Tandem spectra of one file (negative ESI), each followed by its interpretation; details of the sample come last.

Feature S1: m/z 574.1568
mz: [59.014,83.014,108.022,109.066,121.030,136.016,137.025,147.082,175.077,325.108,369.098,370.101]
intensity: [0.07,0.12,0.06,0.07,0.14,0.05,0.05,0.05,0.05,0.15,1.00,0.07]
Level 4: C27H29NO13 | [M-H]-. Energy setting: 27.5.
Peak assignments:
59.014 = C2H3O2-
83.014 = C4H3O2-
109.066 = C7H9O-
121.030 = C7H5O2-
137.025 = C7H5O3-
147.082 = C10H11O-
175.077 = C11H11O2-
325.108 = C19H17O5-
369.098 = C20H17O7-

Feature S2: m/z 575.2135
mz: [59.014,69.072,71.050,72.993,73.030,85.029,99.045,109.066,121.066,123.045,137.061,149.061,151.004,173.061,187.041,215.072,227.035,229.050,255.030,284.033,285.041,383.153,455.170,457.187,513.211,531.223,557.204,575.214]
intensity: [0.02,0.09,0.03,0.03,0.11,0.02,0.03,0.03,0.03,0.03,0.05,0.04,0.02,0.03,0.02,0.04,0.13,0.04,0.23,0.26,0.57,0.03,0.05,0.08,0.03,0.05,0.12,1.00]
C29H35O12-; most likely C29H36O12 as [M-H]-. No structure assigned. (p = 0.95). Energy setting: 27.5.
Peak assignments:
59.014 = C2H3O2-
69.072 = C5H9-
71.050 = C4H7O-
72.993 = C2HO3-
73.030 = C3H5O2-
85.029 = C4H5O2-
99.045 = C5H7O2-
109.066 = C7H9O-
121.066 = C8H9O-
123.045 = C7H7O2-
137.061 = C8H9O2-
149.061 = C9H9O2-
173.061 = C11H9O2-
187.041 = C11H7O3-
215.072 = C13H11O3-
227.035 = C13H7O4-
229.050 = C13H9O4-
284.033 = C15H8O6-•
285.041 = C15H9O6-
457.187 = C25H29O8-
531.223 = C28H35O10-
557.204 = C29H33O11-
575.214 = precursor

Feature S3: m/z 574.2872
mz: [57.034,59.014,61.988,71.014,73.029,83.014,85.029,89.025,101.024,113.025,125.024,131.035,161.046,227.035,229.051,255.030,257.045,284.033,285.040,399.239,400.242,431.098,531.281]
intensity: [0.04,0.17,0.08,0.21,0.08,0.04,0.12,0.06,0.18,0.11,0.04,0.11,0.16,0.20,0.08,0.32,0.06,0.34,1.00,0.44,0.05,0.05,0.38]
Best ion formula, uncertain: C27H44NO12-. (p = 0.84). Energy setting: 27.5.
Peak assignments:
57.034 = C3H5O-
59.014 = C2H3O2-
71.014 = C3H3O2-
73.029 = C3H5O2-
83.014 = C4H3O2-
85.029 = C4H5O2-
89.025 = C3H5O3-
101.024 = C4H5O3-
113.025 = C5H5O3-
125.024 = C6H5O3-
131.035 = C5H7O4-
161.046 = C6H9O5-
227.035 = C13H7O4-
229.051 = C13H9O4-
257.045 = C14H9O5-
284.033 = C15H8O6-•
285.040 = C15H9O6-
399.239 = C21H35O7-
531.281 = C26H43O11-

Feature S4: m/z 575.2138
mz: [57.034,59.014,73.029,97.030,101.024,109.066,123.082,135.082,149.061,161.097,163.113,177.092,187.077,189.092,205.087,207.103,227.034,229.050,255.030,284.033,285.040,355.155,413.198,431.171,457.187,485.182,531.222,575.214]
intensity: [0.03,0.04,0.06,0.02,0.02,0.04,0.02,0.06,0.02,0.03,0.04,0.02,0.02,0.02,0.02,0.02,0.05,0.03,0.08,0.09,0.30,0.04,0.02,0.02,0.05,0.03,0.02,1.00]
C29H35O12-; most likely C29H36O12 as [M-H]-. No structure assigned. (p = 0.94). Energy setting: 27.5.
Peak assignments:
57.034 = C3H5O-
59.014 = C2H3O2-
73.029 = C3H5O2-
97.030 = C5H5O2-
101.024 = C4H5O3-
109.066 = C7H9O-
123.082 = C8H11O-
135.082 = C9H11O-
149.061 = C9H9O2-
161.097 = C11H13O-
163.113 = C11H15O-
177.092 = C11H13O2-
187.077 = C12H11O2-
189.092 = C12H13O2-
205.087 = C12H13O3-
207.103 = C12H15O3-
284.033 = C15H8O6-•
285.040 = C15H9O6-
355.155 = C21H23O5-
413.198 = C24H29O6-
431.171 = C23H27O8-
457.187 = C25H29O8-
485.182 = C26H29O9-
575.214 = precursor

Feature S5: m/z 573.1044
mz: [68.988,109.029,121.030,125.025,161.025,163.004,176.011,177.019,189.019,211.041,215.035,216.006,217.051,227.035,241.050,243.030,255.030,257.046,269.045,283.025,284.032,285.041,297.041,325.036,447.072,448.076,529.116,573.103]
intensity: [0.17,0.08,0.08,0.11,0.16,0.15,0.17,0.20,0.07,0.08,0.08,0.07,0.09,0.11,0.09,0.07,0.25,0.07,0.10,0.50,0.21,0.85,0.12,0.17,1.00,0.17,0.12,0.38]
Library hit: O=C1Oc2cc(O)c3c(c2C12c1c(O)cc(O)cc1OC2c1ccc(O)c(O)c1)OC(c1ccc(O)c(O)c1)C(O)C3; C30H22O12; [M-H]-. Belongs to Phenylpropanoids and polyketides > 2-arylbenzofuran flavonoids. Energy setting: 27.5.
Peak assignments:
109.029 = C6H5O2- from *c1ccc(O)c(O)c1
121.030 = C7H5O2-
125.025 = C6H5O3-
161.025 = C9H5O3-
177.019 = C9H5O4-
211.041 = C13H7O3-
215.035 = C12H7O4-
217.051 = C12H9O4-
227.035 = C13H7O4-
241.050 = C14H9O4-
243.030 = C13H7O5-
257.046 = C14H9O5-
269.045 = C15H9O5-
285.041 = C15H9O6-
297.041 = C16H9O6-
325.036 = C17H9O7-
447.072 = C24H15O9-
573.103 = precursor

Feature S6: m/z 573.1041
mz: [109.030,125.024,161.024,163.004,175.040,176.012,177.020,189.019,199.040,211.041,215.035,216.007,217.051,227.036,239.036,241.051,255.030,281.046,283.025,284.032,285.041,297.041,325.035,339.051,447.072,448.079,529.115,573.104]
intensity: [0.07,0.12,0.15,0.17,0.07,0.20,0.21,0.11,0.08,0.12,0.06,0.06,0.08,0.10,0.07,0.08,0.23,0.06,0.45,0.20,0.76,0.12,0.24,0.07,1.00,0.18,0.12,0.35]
[M-H]- of C30H22O12; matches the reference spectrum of c1cc(C2Oc3cc(O)cc(O)c3C23C(=O)Oc2cc(O)c4c(c23)OC(c2ccc(O)c(O)c2)C(O)C4)cc(O)c1O. Class: Phenylpropanoids and polyketides / 2-arylbenzofuran flavonoids. Energy setting: 27.5.
Peak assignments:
109.030 = C6H5O2- from *c1ccc(O)c(O)c1
125.024 = C6H5O3-
161.024 = C9H5O3-
175.040 = C10H7O3-
177.020 = C9H5O4-
199.040 = C12H7O3-
211.041 = C13H7O3-
215.035 = C12H7O4-
217.051 = C12H9O4-
227.036 = C13H7O4-
241.051 = C14H9O4-
284.032 = C15H8O6-•
285.041 = C15H9O6-
297.041 = C16H9O6-
325.035 = C17H9O7-
339.051 = C18H11O7-
447.072 = C24H15O9-
573.104 = precursor

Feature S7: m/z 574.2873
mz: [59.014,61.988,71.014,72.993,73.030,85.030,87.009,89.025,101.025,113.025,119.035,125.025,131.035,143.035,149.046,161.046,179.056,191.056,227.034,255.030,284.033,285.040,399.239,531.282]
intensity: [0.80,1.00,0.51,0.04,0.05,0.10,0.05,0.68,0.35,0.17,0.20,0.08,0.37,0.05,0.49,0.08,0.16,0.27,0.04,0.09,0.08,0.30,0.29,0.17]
Best ion formula, uncertain: C27H44NO12-. (p = 0.66). Energy setting: 27.5.
Peak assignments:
59.014 = C2H3O2-
71.014 = C3H3O2-
72.993 = C2HO3-
73.030 = C3H5O2-
85.030 = C4H5O2-
87.009 = C3H3O3-
89.025 = C3H5O3-
101.025 = C4H5O3-
113.025 = C5H5O3-
119.035 = C4H7O4-
125.025 = C6H5O3-
131.035 = C5H7O4-
143.035 = C6H7O4-
149.046 = C5H9O5-
161.046 = C6H9O5-
179.056 = C6H11O6-
191.056 = C7H11O6-
227.034 = C13H7O4-
285.040 = C15H9O6-
399.239 = C21H35O7-
531.282 = C26H43O11-

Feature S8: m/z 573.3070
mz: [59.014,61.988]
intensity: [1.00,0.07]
C32H45O9-; most likely C32H46O9 as [M-H]-. No structure assigned. (p = 0.91). Energy setting: 27.5.
Peak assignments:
59.014 = C2H3O2-
Possible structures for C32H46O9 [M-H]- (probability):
Cucurbitacin A, CC(=O)OC(C)(C)C=CC(=O)C(C)(O)C1C(O)CC2(C)C3CC=C4C(CC(O)C(=O)C4(C)C)C3(CO)C(=O)CC12C: 0.43
none of these: 0.57

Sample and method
Source given for the study: Schisandra chinensis
Acquired on: Q Exactive
Title: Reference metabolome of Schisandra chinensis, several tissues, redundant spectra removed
